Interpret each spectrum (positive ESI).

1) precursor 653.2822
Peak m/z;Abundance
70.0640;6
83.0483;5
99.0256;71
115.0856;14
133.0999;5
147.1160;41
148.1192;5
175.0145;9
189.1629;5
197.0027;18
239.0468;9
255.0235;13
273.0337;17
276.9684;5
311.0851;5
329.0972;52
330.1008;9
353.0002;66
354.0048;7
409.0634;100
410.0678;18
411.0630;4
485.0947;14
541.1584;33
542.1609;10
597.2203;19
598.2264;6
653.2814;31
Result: C36H40F3N2O6+ fits the precursor and fragments; [M+H]+ of C36H39F3N2O6. Structure not assigned. RT 1026 s.
Peak formulas, by exact mass: 653.2814 = C36H40F3N2O6+ precursor | 597.2203 = C32H32F3N2O6+ (C4H8 lost) | 541.1584 = C28H24F3N2O6+ | 485.0947 = C24H16F3N2O6+ | 411.0630 = C22H13F2O6+ | 147.1160 = C11H15+ | 133.0999 = C10H13+ | 115.0856 = C5H11N2O+ | 99.0256 = C2H5F2O2+ | 83.0483 = C5H7O+ | 70.0640 = C4H8N+

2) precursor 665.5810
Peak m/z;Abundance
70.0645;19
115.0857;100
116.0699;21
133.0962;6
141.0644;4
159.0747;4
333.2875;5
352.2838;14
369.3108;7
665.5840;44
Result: C40H77N2O5+; most likely C40H76N2O5 as [M+H]+. No structure assigned. RT 1150 s.
Peak formulas, by exact mass: 665.5840 = C40H77N2O5+ precursor | 369.3108 = C21H41N2O3+ | 352.2838 = C21H38NO3+ | 333.2875 = C21H37N2O+ | 159.0747 = C6H11N2O3+ | 141.0644 = C6H9N2O2+ | 133.0962 = C5H13N2O2+ | 116.0699 = C5H10NO2+ | 115.0857 = C5H11N2O+ | 70.0645 = C4H8N+
Chance of each structure for C40H76N2O5 [M+H]+: CCCCCCCCCCCCCC(CC(=O)NC(CCCN)C(=O)O)OC(=O)CCCCCCCCCC1CC1CCCCCC, p=0.47 | CCCCCCCCCC=CCCCCCCCC(=O)OC(CCCCCCCC)CCCCCCC(=O)NC(CCCN)C(=O)O, p=0.12 | CCCCCCC=CCCCCCCCC(=O)OC(CCCCCCCCCC)CCCCCCCC(=O)NC(CCCN)C(=O)O, p=0.03 | other, p=0.38

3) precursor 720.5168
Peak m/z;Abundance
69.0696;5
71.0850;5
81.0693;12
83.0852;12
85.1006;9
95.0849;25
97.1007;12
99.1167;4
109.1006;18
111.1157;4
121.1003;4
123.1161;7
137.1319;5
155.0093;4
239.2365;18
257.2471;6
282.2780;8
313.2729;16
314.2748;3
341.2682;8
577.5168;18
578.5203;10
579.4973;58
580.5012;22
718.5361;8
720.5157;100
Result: Tentative composition C38H75NO9P+. RT 1368 s.
Peak formulas, by exact mass: 720.5157 = C38H75NO9P+ precursor | 579.4973 = C36H67O5+ | 577.5168 = C37H69O4+ | 341.2682 = C20H37O4+ | 313.2729 = C19H37O3+ | 282.2780 = C18H36NO+ | 257.2471 = C16H33O2+ | 239.2365 = C16H31O+ | 155.0093 = C3H8O5P+ | 137.1319 = C10H17+ | 123.1161 = C9H15+ | 121.1003 = C9H13+ | 111.1157 = C8H15+ | 109.1006 = C8H13+ | 99.1167 = C7H15+ | 97.1007 = C7H13+ | 95.0849 = C7H11+ | 85.1006 = C6H13+ | 83.0852 = C6H11+ | 81.0693 = C6H9+ | 71.0850 = C5H11+ | 69.0696 = C5H9+

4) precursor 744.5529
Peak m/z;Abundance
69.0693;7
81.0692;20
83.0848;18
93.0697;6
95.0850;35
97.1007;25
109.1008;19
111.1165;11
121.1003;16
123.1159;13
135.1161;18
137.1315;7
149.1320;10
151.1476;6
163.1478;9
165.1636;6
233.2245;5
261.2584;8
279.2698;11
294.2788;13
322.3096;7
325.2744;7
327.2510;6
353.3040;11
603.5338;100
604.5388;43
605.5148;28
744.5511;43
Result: phosphatidylethanolamine; PE 36:2; C41H78NO8P; [M+H]+. RT 1370 s.
Peak formulas, by exact mass: 744.5511 = C41H79NO8P+ precursor | 603.5338 = C39H71O4+ | 353.3040 = C22H41O3+ | 327.2510 = C19H35O4+ | 322.3096 = C21H40NO+ | 294.2788 = C19H36NO+ | 233.2245 = C17H29+ | 165.1636 = C12H21+ | 163.1478 = C12H19+ | 151.1476 = C11H19+ | 149.1320 = C11H17+ | 137.1315 = C10H17+ | 135.1161 = C10H15+ | 123.1159 = C9H15+ | 121.1003 = C9H13+ | 111.1165 = C8H15+ | 109.1008 = C8H13+ | 97.1007 = C7H13+ | 95.0850 = C7H11+ | 93.0697 = C7H9+ | 83.0848 = C6H11+ | 81.0692 = C6H9+ | 69.0693 = C5H9+

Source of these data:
Source: Burkholderia
Acquired on: impact
Sample metadata: extract: ethyl acetate; strain: Burkholderia multivorans ATCC 17616; time: 48 h; medium: LB
Dataset: Burkholderia trimethoprim LB
Repository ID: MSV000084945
